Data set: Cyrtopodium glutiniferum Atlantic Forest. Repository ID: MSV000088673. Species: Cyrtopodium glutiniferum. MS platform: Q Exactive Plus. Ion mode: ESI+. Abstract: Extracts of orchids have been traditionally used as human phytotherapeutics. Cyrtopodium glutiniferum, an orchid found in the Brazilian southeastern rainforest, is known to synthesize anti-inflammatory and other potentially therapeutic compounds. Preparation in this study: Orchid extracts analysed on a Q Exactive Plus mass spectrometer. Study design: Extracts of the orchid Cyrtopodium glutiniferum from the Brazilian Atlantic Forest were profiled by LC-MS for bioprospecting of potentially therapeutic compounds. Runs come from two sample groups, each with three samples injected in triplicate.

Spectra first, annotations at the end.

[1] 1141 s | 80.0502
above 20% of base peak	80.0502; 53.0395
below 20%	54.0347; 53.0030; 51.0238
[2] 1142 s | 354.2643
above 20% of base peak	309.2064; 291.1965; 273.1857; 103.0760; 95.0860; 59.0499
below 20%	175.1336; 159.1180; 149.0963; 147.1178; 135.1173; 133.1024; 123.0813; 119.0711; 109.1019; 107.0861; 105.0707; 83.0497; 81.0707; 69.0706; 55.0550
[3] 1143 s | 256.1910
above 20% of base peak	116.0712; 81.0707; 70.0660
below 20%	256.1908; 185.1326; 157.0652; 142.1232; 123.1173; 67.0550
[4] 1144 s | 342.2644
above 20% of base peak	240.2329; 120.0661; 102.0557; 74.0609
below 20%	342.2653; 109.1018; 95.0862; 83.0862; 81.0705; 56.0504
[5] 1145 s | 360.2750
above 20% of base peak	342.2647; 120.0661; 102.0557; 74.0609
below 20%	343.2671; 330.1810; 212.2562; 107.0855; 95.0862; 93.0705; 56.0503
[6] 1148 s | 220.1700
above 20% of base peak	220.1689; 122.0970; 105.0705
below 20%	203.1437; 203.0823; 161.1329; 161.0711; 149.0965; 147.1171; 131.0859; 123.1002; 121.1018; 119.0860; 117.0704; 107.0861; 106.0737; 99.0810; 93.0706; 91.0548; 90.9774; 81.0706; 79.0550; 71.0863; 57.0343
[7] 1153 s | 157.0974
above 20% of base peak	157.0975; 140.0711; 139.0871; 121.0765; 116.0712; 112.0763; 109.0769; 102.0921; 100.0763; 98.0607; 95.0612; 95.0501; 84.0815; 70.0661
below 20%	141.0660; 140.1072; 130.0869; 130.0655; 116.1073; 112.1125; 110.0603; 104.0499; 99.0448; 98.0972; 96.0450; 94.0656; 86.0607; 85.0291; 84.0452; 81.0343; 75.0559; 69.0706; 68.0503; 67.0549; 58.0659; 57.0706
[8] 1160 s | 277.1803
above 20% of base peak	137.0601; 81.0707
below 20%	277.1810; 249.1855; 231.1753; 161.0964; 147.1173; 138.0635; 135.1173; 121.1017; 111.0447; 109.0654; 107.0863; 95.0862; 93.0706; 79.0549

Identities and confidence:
1 (80.0502): No annotation.
2 (354.2643): Composition C20H36NO4+; not identified further. Estimated probability 1.00.
Annotated peaks: 55.0550: C4H7+; 59.0499: C3H7O+; 69.0706: C5H9+; 81.0707: C6H9+; 83.0497: C5H7O+; 95.0860: C7H11+; 103.0760: C5H11O2+; 105.0707: C8H9+; 107.0861: C8H11+; 109.1019: C8H13+; 119.0711: C5H11O3+; 123.0813: C8H11O+; 133.1024: C10H13+; 135.1173: C10H15+; 147.1178: C11H15+; 149.0963: C10H13O+; 159.1180: C12H15+ loss of C8H21NO4; 175.1336: C9H19O3+ loss of C11H17NO; 273.1857: C18H25O2+ loss of C2H11NO2; 291.1965: C18H27O3+ loss of C2H9NO
3 (256.1910): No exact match. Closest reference: Leu-C9:0, CCCCCCCCC(=O)NC(CC(C)C)C(=O)O ([M+H]+ 272.2220), shifted by -16.0313 (-CH4). 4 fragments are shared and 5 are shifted. Ion C14H26NO3+, neutral C14H25NO3. The scaffold is a hypothesis.
Annotated peaks: 67.0550: C5H7+ loss of C9H19NO3; 70.0660: C4H8N+ loss of C10H18O3; 81.0707: C6H9+ loss of C8H17NO3; 116.0712: C5H10NO2+ loss of C9H16O; 123.1173: C9H15+ loss of C5H11NO3; 256.1908: C14H26NO3+ (precursor)
4 (342.2644): Composition C19H36NO4+; not identified further. Class: Carboxylic acids and derivatives. Estimated probability 1.00.
Annotated peaks: 56.0504: C3H6N+; 74.0609: C3H8NO+; 81.0705: C6H9+; 83.0862: C6H11+; 95.0862: C7H11+; 102.0557: C4H8NO2+; 109.1018: C8H13+; 120.0661: C4H10NO3+; 240.2329: C15H30NO+ loss of C4H6O3; 342.2653: C19H36NO4+ (precursor)
5 (360.2750): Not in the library, but it fragments like 3-hydroxyhexadecanoyl threonine (CCCCCCCCCCCCCC(O)CC(=O)NC(C(=O)O)C(C)O) offset by -14.0157 = -CH2. (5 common, 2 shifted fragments) Formula C19H37NO5, [M+H]+. Reads as one CH2 fewer (demethylated form or lower homolog). The formula is firmer than the structure.
Annotated peaks: 56.0503: C3H6N+; 74.0609: C3H8NO+; 93.0705: C7H9+; 95.0862: C7H11+; 102.0557: C4H8NO2+; 107.0855: C8H11+; 120.0661: C4H10NO3+; 342.2647: C19H36NO4+ loss of H2O
6 (220.1700): Ion C14H22NO+, likely [M+H]+ of C14H21NO; structure open. Class: Fatty Acyls.
Annotated peaks: 57.0343: C3H5O+ loss of C11H17N; 71.0863: C5H11+ loss of C9H11NO; 79.0550: C6H7+ loss of C8H15NO; 81.0706: C6H9+ loss of C8H13NO; 91.0548: C7H7+ loss of C7H15NO; 93.0706: C7H9+ loss of C7H13NO; 99.0810: C6H11O+ loss of C8H11N; 105.0705: C8H9+ loss of C6H13NO; 107.0861: C8H11+ loss of C6H11NO; 117.0704: C9H9+ loss of C5H13NO; 119.0860: C9H11+ loss of C5H11NO; 121.1018: C9H13+ loss of C5H9NO; 122.0970: C8H12N+ loss of C6H10O; 131.0859: C10H11+ loss of C4H11NO; 147.1171: C11H15+ loss of C3H7NO; 149.0965: C10H13O+ loss of C4H9N; 161.1329: C12H17+ loss of C2H5NO; 203.1437: C14H19O+ loss of NH3; 220.1689: C14H22NO+ (precursor)
Structure candidates for C14H21NO [M+H]+, most likely first: Phenylethylamide 219.2, CCCCCC(=O)NCCc1ccccc1: 0.13; other: 0.87
7 (157.0974): Composition C7H13N2O2+; not identified further. Estimated probability 0.98.
Annotated peaks: 57.0706: C4H9+ loss of C3H4N2O2; 58.0659: C3H8N+ loss of C4H5NO2; 67.0549: C5H7+ loss of C2H6N2O2; 68.0503: C4H6N+ loss of C3H7NO2; 69.0706: C5H9+ loss of C2H4N2O2; 70.0661: C4H8N+ loss of C3H5NO2; 75.0559: C2H7N2O+ loss of C5H6O; 81.0343: C5H5O+ loss of C2H8N2O; 84.0452: C4H6NO+ loss of C3H7NO; 84.0815: C5H10N+ loss of C2H3NO2; 85.0291: C4H5O2+ loss of C3H8N2; 86.0607: C4H8NO+ loss of C3H5NO; 94.0656: C6H8N+ loss of CH5NO2; 95.0501: C6H7O+ loss of CH6N2O; 95.0612: C5H7N2+ loss of C2H6O2; 96.0450: C5H6NO+ loss of C2H7NO; 98.0607: C5H8NO+ loss of C2H5NO; 98.0972: C6H12N+ loss of CHNO2; 99.0448: C5H7O2+ loss of C2H6N2; 100.0763: C5H10NO+ loss of C2H3NO; 102.0921: C5H12NO+ loss of C2HNO; 104.0499: C7H6N+ loss of 2 H2O + NH3; 109.0769: C6H9N2+ loss of CH4O2; 110.0603: C6H8NO+ loss of CH5NO; 112.0763: C6H10NO+ loss of CH3NO; 116.0712: C5H10NO2+ loss of C2H3N; 121.0765: C7H9N2+ loss of 2 H2O; 130.0869: C6H12NO2+ loss of HCN; 139.0871: C7H11N2O+ loss of H2O; 140.0711: C7H10NO2+ loss of NH3; 141.0660: C6H9N2O2+ loss of CH4; 157.0975: C7H13N2O2+ (precursor)
8 (277.1803): Composition C17H25O3+; not identified further.
Annotated peaks: 79.0549: C6H7+ loss of C11H18O3; 81.0707: C6H9+ loss of C11H16O3; 93.0706: C7H9+ loss of C10H16O3; 95.0862: C7H11+ loss of C10H14O3; 107.0863: C8H11+ loss of C9H14O3; 109.0654: C7H9O+ loss of C10H16O2; 111.0447: C6H7O2+ loss of C11H18O; 121.1017: C9H13+ loss of C8H12O3; 135.1173: C10H15+ loss of C7H10O3; 137.0601: C8H9O2+ loss of C9H16O; 147.1173: C11H15+ loss of C6H10O3; 161.0964: C11H13O+ loss of C6H12O2; 231.1753: C16H23O+ loss of CH2O2; 249.1855: C16H25O2+ loss of CO; 277.1810: C17H25O3+ (precursor)
